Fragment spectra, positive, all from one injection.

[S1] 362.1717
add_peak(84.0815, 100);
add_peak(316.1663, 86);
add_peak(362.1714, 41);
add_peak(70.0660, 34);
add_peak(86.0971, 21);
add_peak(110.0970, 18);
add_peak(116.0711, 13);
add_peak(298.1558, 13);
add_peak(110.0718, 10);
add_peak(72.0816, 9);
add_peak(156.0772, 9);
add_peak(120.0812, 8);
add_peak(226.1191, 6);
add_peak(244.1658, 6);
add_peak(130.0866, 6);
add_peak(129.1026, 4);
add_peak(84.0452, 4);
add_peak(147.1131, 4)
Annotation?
Peaks explained: 316.1663 C17H22N3O3+, 116.0711 C5H10NO2+, 110.0970 C7H12N+, 86.0971 C5H12N+, 84.0815 C5H10N+, 70.0660 C4H8N+. Ion C18H24N3O5+; neutral C18H23N3O5, RDBE 9; structure open. Eluted at 8.7 min.

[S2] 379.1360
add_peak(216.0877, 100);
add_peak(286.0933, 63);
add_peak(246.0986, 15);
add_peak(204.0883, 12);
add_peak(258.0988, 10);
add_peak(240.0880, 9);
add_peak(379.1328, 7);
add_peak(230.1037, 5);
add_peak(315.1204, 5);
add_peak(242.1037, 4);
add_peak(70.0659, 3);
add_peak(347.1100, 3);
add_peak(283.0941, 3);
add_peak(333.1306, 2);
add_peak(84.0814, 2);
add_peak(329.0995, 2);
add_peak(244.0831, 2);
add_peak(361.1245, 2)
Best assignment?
Fragments: 315.1204 C14H15N6O3+, 286.0933 C13H12N5O3+. Ion C15H19N6O6+, likely [M+H]+ of C15H18N6O6; structure open. Confidence 0.91. Eluted at 8.9 min.
Structure candidates for C15H18N6O6 [M+H]+, most likely first: COC(=O)NC(C(=O)O)C(O)Cc1c(C)nc2n(C)c3nc[nH]c3c(=O)n12 (in silico) (0.22); other (0.78)

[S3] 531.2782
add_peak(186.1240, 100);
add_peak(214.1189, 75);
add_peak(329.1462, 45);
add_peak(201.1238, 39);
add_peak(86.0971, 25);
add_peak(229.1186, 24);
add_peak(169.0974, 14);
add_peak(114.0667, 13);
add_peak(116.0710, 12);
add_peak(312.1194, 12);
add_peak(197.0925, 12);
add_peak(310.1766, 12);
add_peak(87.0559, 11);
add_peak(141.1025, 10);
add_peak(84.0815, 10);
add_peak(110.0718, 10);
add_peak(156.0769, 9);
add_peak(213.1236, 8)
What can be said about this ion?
Fragment formulas: 329.1462 C13H21N4O6+, 229.1186 C10H17N2O4+, 214.1189 C9H16N3O3+, 201.1238 C9H17N2O3+, 186.1240 C8H16N3O2+, 86.0971 C5H12N+. Ion C22H39N6O9+, likely [M+H]+ of C22H38N6O9; structure open. Class: Carboxylic acids and derivatives. Confidence 0.90. Eluted at 8.7 min.

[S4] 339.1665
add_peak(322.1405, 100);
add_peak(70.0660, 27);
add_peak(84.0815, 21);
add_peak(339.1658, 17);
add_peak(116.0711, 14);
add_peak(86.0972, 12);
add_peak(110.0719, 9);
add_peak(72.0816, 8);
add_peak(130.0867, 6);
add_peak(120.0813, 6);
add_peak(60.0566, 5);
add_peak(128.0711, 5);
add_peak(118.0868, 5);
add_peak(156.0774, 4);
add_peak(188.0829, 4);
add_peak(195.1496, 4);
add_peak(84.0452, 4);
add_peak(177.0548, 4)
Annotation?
Assigned ions: 322.1405 C15H20N3O5+, 116.0711 C5H10NO2+, 84.0815 C5H10N+, 70.0660 C4H8N+. Ion formula C15H23N4O5+; adduct and structure open. Confidence 0.99. Eluted at 8.7 min.

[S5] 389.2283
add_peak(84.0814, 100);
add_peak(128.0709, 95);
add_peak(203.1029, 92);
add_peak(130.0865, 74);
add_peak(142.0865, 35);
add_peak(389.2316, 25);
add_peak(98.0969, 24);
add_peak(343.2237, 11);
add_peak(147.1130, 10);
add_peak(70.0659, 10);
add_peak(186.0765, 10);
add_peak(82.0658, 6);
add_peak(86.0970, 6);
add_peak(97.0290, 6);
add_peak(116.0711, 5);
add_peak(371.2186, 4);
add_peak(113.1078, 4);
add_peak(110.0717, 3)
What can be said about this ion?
Peaks explained: 203.1029 C8H15N2O4+, 142.0865 C7H12NO2+, 130.0865 C6H12NO2+, 128.0709 C6H10NO2+, 98.0969 C6H12N+, 84.0814 C5H10N+. Ion C18H33N2O7+, likely [M+H]+ of C18H32N2O7; structure open. Confidence 0.95. Eluted at 8.9 min.

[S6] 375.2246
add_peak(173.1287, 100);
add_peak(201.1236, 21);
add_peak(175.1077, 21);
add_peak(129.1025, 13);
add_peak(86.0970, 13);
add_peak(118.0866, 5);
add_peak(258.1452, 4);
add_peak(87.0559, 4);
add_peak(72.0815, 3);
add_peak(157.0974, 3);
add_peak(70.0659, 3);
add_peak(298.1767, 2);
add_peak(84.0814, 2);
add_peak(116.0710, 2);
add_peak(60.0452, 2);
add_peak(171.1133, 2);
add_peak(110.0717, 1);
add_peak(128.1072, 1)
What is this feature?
Peaks explained: 201.1236 C9H17N2O3+, 173.1287 C8H17N2O2+. Ion C16H31N4O6+, likely [M+H]+ of C16H30N4O6; structure open. Confidence 0.95. Eluted at 8.7 min.

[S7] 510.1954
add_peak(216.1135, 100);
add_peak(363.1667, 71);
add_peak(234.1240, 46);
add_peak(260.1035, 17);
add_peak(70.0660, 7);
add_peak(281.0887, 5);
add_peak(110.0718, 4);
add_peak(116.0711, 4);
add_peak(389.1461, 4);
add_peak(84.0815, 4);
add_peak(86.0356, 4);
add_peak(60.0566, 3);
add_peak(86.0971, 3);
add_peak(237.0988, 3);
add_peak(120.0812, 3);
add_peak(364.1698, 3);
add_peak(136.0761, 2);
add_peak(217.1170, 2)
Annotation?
Unassigned. Eluted at 8.8 min.

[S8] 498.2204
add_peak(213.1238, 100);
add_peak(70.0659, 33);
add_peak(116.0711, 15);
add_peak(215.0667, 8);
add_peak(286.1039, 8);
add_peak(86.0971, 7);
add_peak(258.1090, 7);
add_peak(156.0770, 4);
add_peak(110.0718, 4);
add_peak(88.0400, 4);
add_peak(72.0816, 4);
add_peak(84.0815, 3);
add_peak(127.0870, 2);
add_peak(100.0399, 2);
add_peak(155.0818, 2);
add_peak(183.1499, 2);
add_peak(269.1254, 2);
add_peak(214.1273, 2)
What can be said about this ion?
Main product ions: 213.1238 C10H17N2O3+, 70.0659 C4H8N+. Ion C21H32N5O9+, likely [M+H]+ of C21H31N5O9; structure open. Confidence 0.99. Eluted at 8.8 min.
Structure candidates for C21H31N5O9 [M+H]+, most likely first: CC(=O)NCC(=O)NC(CC(=O)O)C(=O)NC(C)C(=O)N1CCCC1C(=O)N1CCCC1C(=O)O (in silico) (0.11); other (0.89)

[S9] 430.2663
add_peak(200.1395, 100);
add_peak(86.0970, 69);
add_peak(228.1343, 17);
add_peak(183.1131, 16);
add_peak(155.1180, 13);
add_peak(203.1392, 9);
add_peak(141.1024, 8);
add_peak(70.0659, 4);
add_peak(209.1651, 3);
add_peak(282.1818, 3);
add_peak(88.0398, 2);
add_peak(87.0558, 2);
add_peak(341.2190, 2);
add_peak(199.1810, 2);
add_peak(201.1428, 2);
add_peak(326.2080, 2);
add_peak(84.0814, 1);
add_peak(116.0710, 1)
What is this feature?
Fragments: 228.1343 C10H18N3O3+, 200.1395 C9H18N3O2+, 86.0970 C5H12N+. Ion C19H36N5O6+, likely [M+H]+ of C19H35N5O6; structure open. Confidence 0.96. Eluted at 8.9 min.

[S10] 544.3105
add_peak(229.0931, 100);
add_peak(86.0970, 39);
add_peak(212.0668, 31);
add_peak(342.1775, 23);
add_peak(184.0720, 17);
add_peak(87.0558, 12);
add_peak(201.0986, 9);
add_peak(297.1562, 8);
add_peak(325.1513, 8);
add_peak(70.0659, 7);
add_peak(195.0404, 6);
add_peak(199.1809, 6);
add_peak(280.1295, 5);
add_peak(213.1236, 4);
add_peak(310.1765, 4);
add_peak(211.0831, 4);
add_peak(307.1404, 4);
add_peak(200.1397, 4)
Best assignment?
Peaks explained: 212.0668 C8H10N3O4+, 86.0970 C5H12N+. Ion C23H42N7O8+, likely [M+H]+ of C23H41N7O8; structure open. Confidence 1.00. Eluted at 8.9 min.

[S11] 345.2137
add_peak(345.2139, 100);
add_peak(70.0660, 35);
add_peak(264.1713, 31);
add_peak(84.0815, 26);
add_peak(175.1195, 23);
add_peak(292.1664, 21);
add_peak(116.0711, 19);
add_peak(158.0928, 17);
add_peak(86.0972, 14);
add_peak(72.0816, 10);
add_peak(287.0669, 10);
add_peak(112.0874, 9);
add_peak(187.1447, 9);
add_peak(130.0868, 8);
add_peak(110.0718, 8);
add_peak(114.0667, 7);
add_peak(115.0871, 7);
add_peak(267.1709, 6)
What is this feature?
Assigned ions: 292.1664 C15H22N3O3+, 264.1713 C14H22N3O2+, 175.1195 C6H15N4O2+, 116.0711 C5H10NO2+, 84.0815 C5H10N+, 70.0660 C4H8N+. Ion C15H29N4O5+, likely [M+H]+ of C15H28N4O5; structure open. Class: Carboxylic acids and derivatives. Confidence 0.98. Eluted at 8.9 min.
Structure candidates for C15H28N4O5 [M+H]+, most likely first: N=C(N)NCCCC(NC(=O)CCCCCCCC(=O)O)C(=O)O (in silico) (0.21); other (0.79)

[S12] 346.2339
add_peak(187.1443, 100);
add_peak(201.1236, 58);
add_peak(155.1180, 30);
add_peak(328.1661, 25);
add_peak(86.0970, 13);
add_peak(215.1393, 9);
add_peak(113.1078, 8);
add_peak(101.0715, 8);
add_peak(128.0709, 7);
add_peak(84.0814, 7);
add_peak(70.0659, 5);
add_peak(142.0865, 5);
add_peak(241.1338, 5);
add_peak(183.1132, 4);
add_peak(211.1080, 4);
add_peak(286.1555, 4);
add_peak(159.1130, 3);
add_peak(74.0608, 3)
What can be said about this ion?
Fragment formulas: 215.1393 C10H19N2O3+, 201.1236 C9H17N2O3+, 187.1443 C9H19N2O2+, 155.1180 C8H15N2O+, 113.1078 C6H13N2+, 86.0970 C5H12N+. Ion C16H32N3O5+, likely [M+H]+ of C16H31N3O5; structure open. Confidence 0.97. Eluted at 8.9 min.

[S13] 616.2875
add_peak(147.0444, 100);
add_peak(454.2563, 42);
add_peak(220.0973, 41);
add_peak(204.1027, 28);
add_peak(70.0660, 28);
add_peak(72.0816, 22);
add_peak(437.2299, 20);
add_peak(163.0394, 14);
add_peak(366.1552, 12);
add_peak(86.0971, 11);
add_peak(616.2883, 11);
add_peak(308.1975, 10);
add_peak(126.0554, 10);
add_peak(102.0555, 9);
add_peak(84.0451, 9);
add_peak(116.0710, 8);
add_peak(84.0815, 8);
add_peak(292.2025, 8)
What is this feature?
Fragments: 454.2563 C22H36N3O7+, 220.0973 C12H14NO3+, 147.0444 C9H7O2+. Ion C31H42N3O10+, likely [M+H]+ of C31H41N3O10; structure open. Confidence 0.98. Eluted at 8.7 min.
Structure candidates for C31H41N3O10 [M+H]+, most likely first: O=C(C=Cc1ccc(OC2OC(CO)C(O)C(O)C2O)cc1)NCCCCNCCCNC(=O)C=Cc1ccc(O)c(O)c1 (in silico) (0.13); O=C(C=Cc1ccc(O)c(O)c1)NCCCCNCCCNC(=O)C=Cc1ccc(OC2OC(CO)C(O)C(O)C2O)cc1 (in silico) (0.05); other (0.82)

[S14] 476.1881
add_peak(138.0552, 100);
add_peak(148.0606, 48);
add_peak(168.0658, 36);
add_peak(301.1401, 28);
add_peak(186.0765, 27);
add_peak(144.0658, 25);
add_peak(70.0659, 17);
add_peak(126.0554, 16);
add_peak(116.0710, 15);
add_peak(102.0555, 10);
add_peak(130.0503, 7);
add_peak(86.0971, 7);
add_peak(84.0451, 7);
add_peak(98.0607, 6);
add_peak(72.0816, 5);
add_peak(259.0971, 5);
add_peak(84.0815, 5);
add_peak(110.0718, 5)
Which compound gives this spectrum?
Main product ions: 148.0606 C5H10NO4+, 138.0552 C7H8NO2+. [M+H]+ of C19H29N3O11. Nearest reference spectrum (anNAM)-Ae, CC(=O)NC1C2OCC(O2)C(O)C1OC(C)C(=O)NC(C)C(=O)NC(CCC(=O)O)C(=O)O; the fit is partial, so an isomer is as likely. Eluted at 8.9 min.

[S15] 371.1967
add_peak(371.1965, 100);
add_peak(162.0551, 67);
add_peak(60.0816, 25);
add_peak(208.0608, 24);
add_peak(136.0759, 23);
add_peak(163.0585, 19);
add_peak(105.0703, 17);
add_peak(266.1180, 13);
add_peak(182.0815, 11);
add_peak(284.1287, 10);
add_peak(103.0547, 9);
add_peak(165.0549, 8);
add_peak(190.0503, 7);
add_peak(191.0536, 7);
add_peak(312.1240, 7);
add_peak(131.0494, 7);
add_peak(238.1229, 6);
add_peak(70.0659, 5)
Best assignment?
Fragments: 208.0608 C10H10NO4+, 162.0551 C9H8NO2+, 136.0759 C8H10NO+, 60.0816 C3H10N+. Ion C21H27N2O4+, likely [M]+ of C21H27N2O4; structure open. Confidence 0.83. Eluted at 8.9 min.
Structure candidates for C21H27N2O4 [M]+, most likely first: C[N+](C)(C)C(Cc1ccccc1)C(=O)NC(Cc1ccc(O)cc1)C(=O)O (in silico) (0.21); other (0.79)

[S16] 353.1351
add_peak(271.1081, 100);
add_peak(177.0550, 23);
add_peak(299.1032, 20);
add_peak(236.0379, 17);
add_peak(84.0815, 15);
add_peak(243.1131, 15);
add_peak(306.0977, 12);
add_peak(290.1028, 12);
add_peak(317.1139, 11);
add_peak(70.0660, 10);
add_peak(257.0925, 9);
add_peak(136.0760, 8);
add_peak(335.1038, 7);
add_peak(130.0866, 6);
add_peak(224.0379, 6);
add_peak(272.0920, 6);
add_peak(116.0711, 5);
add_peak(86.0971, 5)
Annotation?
Main product ions: 299.1032 C16H15N2O4+, 271.1081 C15H15N2O3+, 177.0550 C10H9O3+. Ion formula C16H21N2O7+; adduct and structure open. Confidence 0.93. Eluted at 8.9 min.

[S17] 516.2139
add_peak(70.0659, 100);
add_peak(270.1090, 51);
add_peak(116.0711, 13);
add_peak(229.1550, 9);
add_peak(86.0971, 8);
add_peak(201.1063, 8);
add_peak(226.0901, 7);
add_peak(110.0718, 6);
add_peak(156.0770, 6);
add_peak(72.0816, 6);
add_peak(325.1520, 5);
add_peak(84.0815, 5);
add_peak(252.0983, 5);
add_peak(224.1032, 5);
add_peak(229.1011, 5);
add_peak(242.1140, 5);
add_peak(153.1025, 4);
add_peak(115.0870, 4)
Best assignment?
Main product ions: 270.1090 C11H16N3O5+, 116.0711 C5H10NO2+, 70.0659 C4H8N+. Ion C21H34N5O8S+, likely [M+H]+ of C21H33N5O8S; structure open. Confidence 0.93. Eluted at 8.8 min.

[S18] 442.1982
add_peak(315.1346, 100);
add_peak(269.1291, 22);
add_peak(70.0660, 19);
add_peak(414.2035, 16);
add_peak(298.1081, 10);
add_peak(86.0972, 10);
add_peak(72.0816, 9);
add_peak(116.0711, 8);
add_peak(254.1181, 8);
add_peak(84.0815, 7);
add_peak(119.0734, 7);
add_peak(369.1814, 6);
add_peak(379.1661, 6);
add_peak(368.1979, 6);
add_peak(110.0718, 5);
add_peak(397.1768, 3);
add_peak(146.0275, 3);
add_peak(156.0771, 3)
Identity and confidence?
Fragment formulas: 315.1346 C17H19N2O4+, 269.1291 C16H17N2O2+, 70.0660 C4H8N+. Ion C23H28N3O6+, likely [M+H]+ of C23H27N3O6; structure open. Class: Carboxylic acids and derivatives. Confidence 0.96. Eluted at 8.7 min.
Structure candidates for C23H27N3O6 [M+H]+, most likely first: CC(C)C1NC(=O)C(N)Cc2ccc(O)c(c2)Oc2ccc(cc2)CC(C(=O)O)NC1=O (in silico) (0.17); other (0.83)

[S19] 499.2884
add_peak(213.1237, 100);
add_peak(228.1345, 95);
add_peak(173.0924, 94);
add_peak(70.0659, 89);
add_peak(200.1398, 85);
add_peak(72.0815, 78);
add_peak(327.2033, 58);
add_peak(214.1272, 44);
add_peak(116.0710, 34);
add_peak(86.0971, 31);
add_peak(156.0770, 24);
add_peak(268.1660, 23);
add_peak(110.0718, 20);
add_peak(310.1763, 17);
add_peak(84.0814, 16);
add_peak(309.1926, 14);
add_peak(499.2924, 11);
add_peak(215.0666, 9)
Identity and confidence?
Main product ions: 228.1345 C10H18N3O3+, 213.1237 C10H17N2O3+. Ion C22H39N6O7+, likely [M+H]+ of C22H38N6O7; structure open. Confidence 0.96. Eluted at 8.9 min.

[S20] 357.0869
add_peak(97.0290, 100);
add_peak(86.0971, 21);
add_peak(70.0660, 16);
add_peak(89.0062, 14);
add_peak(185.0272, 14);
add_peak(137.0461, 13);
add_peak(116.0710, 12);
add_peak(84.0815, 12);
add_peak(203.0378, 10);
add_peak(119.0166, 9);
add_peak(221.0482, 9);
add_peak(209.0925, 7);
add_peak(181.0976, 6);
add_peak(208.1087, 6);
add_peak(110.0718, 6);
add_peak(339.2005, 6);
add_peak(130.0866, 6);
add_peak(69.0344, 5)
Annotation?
Ion C13H17N4O6S+, likely [M+H]+ of C13H16N4O6S; structure open. Class: 5'-deoxyribonucleosides. Confidence 0.99. Eluted at 8.8 min.
Structure candidates for C13H16N4O6S [M+H]+, most likely first: O=C(O)CCSCC1OC(n2cnc3c(=O)[nH]cnc32)C(O)C1O (in silico) (0.19); other (0.81)

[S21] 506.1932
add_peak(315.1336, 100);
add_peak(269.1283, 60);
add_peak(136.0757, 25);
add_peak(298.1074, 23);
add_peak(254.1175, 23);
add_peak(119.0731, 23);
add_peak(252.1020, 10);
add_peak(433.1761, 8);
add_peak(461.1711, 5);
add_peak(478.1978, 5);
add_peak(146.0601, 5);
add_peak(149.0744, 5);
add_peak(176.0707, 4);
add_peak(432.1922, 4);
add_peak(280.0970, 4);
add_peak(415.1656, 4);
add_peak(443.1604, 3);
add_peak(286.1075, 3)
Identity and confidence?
Assigned ions: 315.1336 C17H19N2O4+, 298.1074 C17H16NO4+, 269.1283 C16H17N2O2+, 136.0757 C8H10NO+. Ion C27H28N3O7+, likely [M+H]+ of C27H27N3O7; structure open. Confidence 0.98. Eluted at 8.9 min.
Structure candidates for C27H27N3O7 [M+H]+, most likely first: NC1Cc2ccc(O)c(c2)Oc2ccc(cc2)CC(C(=O)O)NC(=O)C(Cc2ccc(O)cc2)NC1=O (in silico) (0.14); NC1Cc2ccc(cc2)Oc2cc(ccc2O)CC(C(=O)O)N=C(O)C(Cc2ccc(O)cc2)N=C1O (in silico) (0.03); other (0.83)

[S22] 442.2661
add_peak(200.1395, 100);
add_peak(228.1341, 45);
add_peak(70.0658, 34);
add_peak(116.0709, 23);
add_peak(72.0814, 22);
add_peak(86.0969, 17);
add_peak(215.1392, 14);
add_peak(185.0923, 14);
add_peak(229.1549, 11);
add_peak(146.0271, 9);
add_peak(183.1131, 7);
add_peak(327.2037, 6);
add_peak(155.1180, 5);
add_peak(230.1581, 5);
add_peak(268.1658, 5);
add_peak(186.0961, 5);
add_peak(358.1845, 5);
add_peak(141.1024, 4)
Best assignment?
Fragments: 228.1341 C10H18N3O3+, 200.1395 C9H18N3O2+, 70.0658 C4H8N+. Ion C20H36N5O6+, likely [M+H]+ of C20H35N5O6; structure open. Confidence 0.98. Eluted at 8.9 min.

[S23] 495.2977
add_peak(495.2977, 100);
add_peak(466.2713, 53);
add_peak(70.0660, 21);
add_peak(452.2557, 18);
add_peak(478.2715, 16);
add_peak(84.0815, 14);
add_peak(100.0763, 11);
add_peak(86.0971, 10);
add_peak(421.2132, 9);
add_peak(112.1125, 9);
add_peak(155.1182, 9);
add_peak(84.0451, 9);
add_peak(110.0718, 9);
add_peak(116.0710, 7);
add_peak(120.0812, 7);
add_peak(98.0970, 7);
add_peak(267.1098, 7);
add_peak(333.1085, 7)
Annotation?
Main product ions: 466.2713 C27H36N3O4+, 452.2557 C26H34N3O4+, 70.0660 C4H8N+. Ion C28H39N4O4+, likely [M+H]+ of C28H38N4O4; structure open. Confidence 0.94. Eluted at 8.7 min.
Structure candidates for C28H38N4O4 [M+H]+, most likely first: O=C1CC2NCCCNCCCCN(CCCN1)C(=O)CCc1ccc(O)c(c1)Oc1ccc2cc1 (in silico) (0.11); O=C1CC(c2ccc(O)cc2)NCCCNCCCCN(C(=O)C=Cc2ccc(O)cc2)CCCN1 (0.04); O=C1CC2NCCCNCCCCN(CCCN1)C(=O)C(Cc1ccc(O)cc1)c1cc2ccc1O (in silico) (0.03); other (0.82)

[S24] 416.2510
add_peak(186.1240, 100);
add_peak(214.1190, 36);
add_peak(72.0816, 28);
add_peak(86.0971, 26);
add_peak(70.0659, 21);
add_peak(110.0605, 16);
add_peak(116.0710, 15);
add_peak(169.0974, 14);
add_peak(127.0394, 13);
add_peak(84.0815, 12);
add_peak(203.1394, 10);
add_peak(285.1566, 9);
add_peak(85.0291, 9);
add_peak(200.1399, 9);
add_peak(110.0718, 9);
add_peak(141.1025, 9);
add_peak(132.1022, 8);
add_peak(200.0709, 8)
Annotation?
Assigned ions: 214.1190 C9H16N3O3+, 186.1240 C8H16N3O2+. Ion C18H34N5O6+, likely [M+H]+ of C18H33N5O6; structure open. Confidence 0.93. Eluted at 8.7 min.
Structure candidates for C18H33N5O6 [M+H]+, most likely first: CCC(C)C(NC(=O)C(NC(=O)C(N)CC(N)=O)C(C)C)C(=O)NC(C)C(=O)O (in silico) (0.06); CC(C)CC(NC(=O)C(NC(=O)C(N)CC(N)=O)C(C)C)C(=O)NC(C)C(=O)O (in silico) (0.05); other (0.89)

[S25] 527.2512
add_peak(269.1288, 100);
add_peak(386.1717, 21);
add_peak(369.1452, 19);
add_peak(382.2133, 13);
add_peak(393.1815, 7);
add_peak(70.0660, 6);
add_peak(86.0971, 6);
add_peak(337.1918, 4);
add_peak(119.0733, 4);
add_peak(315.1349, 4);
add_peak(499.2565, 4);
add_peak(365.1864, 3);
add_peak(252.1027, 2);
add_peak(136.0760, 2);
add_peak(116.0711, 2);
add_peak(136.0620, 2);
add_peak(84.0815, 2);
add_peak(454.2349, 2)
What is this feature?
Peaks explained: 386.1717 C20H24N3O5+, 382.2133 C22H28N3O3+, 369.1452 C20H21N2O5+, 269.1288 C16H17N2O2+. Ion C27H35N4O7+, likely [M+H]+ of C27H34N4O7; structure open. Confidence 0.98. Eluted at 8.8 min.

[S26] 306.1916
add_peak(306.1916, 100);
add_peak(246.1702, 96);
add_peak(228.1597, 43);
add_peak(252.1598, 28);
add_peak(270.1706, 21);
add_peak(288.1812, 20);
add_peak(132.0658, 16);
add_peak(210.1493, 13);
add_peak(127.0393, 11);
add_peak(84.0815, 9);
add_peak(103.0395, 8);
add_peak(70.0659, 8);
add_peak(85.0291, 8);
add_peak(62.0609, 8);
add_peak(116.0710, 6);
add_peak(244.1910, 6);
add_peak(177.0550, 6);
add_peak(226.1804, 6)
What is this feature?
Fragments: 252.1598 C14H22NO3+, 246.1702 C12H24NO4+, 228.1597 C12H22NO3+. Ion C14H28NO6+, likely [M+H]+ of C14H27NO6; structure open. Confidence 0.96. Eluted at 8.8 min.

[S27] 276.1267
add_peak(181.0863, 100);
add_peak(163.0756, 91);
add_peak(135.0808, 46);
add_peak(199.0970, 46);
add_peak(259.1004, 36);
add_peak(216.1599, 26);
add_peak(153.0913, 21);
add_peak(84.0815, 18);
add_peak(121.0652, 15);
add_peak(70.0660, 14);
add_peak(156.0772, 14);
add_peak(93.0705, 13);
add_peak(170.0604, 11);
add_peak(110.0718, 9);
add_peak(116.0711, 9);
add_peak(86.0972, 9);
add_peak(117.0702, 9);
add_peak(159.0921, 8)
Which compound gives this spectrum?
Main product ions: 199.0970 C10H15O4+, 181.0863 C10H13O3+, 163.0756 C10H11O2+, 135.0808 C9H11O+. Ion formula C12H22NO4S+; adduct and structure open. Confidence 1.00. Eluted at 8.9 min.

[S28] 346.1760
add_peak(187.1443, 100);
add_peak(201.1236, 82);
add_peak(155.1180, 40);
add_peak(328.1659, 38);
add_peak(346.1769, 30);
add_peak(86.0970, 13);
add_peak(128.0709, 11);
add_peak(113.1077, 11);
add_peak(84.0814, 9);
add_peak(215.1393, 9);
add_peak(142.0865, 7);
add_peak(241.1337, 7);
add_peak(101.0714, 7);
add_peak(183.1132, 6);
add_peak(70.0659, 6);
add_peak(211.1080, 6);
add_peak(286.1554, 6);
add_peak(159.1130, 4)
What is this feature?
Ion C18H24N3O4+, likely [M+H]+ of C18H23N3O4; structure open. Confidence 0.86. Eluted at 8.9 min.
Structure candidates for C18H23N3O4 [M+H]+, most likely first: CC(=O)NC(CCCCNCC(=O)c1c[nH]c2ccccc12)C(=O)O (in silico) (0.13); other (0.87)

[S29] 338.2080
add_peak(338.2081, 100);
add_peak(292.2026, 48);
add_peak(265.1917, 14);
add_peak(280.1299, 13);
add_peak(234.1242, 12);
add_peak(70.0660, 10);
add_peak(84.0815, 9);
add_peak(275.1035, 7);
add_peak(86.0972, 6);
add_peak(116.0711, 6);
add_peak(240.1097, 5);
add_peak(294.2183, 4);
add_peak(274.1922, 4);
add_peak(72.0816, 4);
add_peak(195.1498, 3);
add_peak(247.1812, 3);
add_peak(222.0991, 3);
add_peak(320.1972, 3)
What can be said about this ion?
Assigned ions: 292.2026 C16H26N3O2+, 280.1299 C13H18N3O4+, 265.1917 C15H25N2O2+, 234.1242 C12H16N3O2+, 84.0815 C5H10N+, 70.0660 C4H8N+. Ion C17H28N3O4+, likely [M+H]+ of C17H27N3O4; structure open. Confidence 0.80. Eluted at 8.8 min.

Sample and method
Source: Mus musculus
Acquired on: Q-Exactive
Study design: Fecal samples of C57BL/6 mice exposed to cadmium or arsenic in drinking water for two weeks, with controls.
Sample metadata: medium: drinking water; time: 2 weeks exposure; method: nanoLC Q-Exactive positive DDA; strain: C57BL/6; material: feces
Data set: Fecal samples of mice exposed to heavy metals
Keywords: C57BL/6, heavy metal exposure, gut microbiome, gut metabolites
